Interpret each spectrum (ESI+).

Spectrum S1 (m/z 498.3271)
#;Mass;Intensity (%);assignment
1;81.0702;15;C6H9+
2;90.0373;12;C3H8NS+
3;93.0701;8;C7H9+
4;95.0856;10;C7H11+
5;107.0856;11;C8H11+
6;108.0479;100;C3H10NOS+
7;109.1014;8;C8H13+
8;119.0858;9;C9H11+
9;121.1014;11;C9H13+
10;126.0222;22;C2H8NO3S+
11;133.1014;10;C10H13+
12;137.0600;13;C8H9O2+
13;141.0185;9;C6H5O4+
14;145.1014;11;C11H13+
15;147.1171;10;C11H15+
16;157.1015;10;C12H13+
17;159.1171;16;C12H15+
18;161.1326;9;C12H17+
19;173.1327;9;C13H17+
20;177.0549;11;C10H9O3+
21;187.0868;11;
22;199.1484;9;C15H19+
23;209.1328;10;C16H17+
24;251.1796;10;C19H23+
25;253.1956;21;C19H25+
26;269.1906;12;C19H25O+
27;271.2061;20;C19H27O+
28;289.2166;8;C19H29O2+
29;337.2534;17;C24H33O+
30;380.2955;11;C26H38NO+
31;398.3058;18;C26H40NO2+
32;409.2745;13;
33;416.3164;13;C26H42NO3+ loss of CH6O2S
34;427.2843;11;
35;434.3271;14;C26H44NO4+ loss of CH4OS
36;462.3036;9;C27H44NO3S+ loss of 2 H2O
Annotation: Ion C27H48NO5S+, likely [M+H]+ of C27H47NO5S; structure open. Class: Steroids and steroid derivatives. (p = 0.91). Elutes at 198 s.

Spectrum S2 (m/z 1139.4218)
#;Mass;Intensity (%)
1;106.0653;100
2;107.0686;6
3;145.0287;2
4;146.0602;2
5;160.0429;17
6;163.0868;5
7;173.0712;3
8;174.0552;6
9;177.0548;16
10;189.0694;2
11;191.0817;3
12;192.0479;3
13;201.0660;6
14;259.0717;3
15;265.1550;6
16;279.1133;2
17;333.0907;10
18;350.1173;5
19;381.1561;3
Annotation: Not annotated. Elutes at 194 s.

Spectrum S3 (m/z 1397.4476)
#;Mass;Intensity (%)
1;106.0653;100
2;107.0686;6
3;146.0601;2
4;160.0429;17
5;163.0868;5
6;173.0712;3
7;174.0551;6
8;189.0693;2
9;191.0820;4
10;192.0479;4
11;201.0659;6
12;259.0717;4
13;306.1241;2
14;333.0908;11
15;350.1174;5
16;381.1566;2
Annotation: Unassigned. Elutes at 194 s.

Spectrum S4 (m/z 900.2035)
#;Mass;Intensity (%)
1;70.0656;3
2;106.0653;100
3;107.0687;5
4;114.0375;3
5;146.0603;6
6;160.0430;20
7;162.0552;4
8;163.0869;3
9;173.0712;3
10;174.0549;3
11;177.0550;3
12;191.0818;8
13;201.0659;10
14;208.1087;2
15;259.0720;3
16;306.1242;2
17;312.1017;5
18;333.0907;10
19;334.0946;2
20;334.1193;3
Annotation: Unknown. Elutes at 187 s.

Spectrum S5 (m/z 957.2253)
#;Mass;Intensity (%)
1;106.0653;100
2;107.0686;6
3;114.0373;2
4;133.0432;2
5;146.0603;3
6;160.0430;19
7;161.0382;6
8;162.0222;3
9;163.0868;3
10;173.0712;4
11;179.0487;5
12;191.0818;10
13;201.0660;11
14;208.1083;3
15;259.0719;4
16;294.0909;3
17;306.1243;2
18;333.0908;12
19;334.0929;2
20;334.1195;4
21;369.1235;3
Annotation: Not annotated. Elutes at 189 s.

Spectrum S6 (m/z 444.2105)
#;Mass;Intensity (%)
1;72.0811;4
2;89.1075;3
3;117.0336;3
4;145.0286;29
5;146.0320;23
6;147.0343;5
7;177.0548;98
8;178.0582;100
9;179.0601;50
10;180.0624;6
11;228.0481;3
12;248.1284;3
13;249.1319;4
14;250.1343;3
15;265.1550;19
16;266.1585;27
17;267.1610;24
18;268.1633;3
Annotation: No confident match or formula. Elutes at 195 s.

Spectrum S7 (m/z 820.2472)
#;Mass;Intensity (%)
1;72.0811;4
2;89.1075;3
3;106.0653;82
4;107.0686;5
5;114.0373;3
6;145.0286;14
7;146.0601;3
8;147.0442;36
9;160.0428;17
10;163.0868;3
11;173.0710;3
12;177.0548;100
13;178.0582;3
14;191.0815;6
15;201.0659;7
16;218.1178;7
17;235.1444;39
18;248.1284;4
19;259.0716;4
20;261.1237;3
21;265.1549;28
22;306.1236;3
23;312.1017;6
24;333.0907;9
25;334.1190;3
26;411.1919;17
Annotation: No annotation. Elutes at 190 s.

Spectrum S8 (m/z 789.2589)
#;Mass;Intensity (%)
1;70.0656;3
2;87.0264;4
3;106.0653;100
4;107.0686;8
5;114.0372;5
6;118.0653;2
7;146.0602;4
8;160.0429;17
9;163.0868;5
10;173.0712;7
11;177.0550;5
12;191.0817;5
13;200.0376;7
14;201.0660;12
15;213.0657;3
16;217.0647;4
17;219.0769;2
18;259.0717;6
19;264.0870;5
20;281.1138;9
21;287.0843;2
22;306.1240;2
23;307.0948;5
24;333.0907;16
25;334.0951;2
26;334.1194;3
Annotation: No annotation. Elutes at 192 s.

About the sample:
Organism or sample type: Mus musculus
Mass spectrometer: Q Exactive
Study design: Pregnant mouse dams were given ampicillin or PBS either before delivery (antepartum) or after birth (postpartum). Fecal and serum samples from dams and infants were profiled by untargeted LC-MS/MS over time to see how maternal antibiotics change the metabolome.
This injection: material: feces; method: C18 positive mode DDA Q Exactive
Dataset: Maternal Infant Mouse Antibiotics
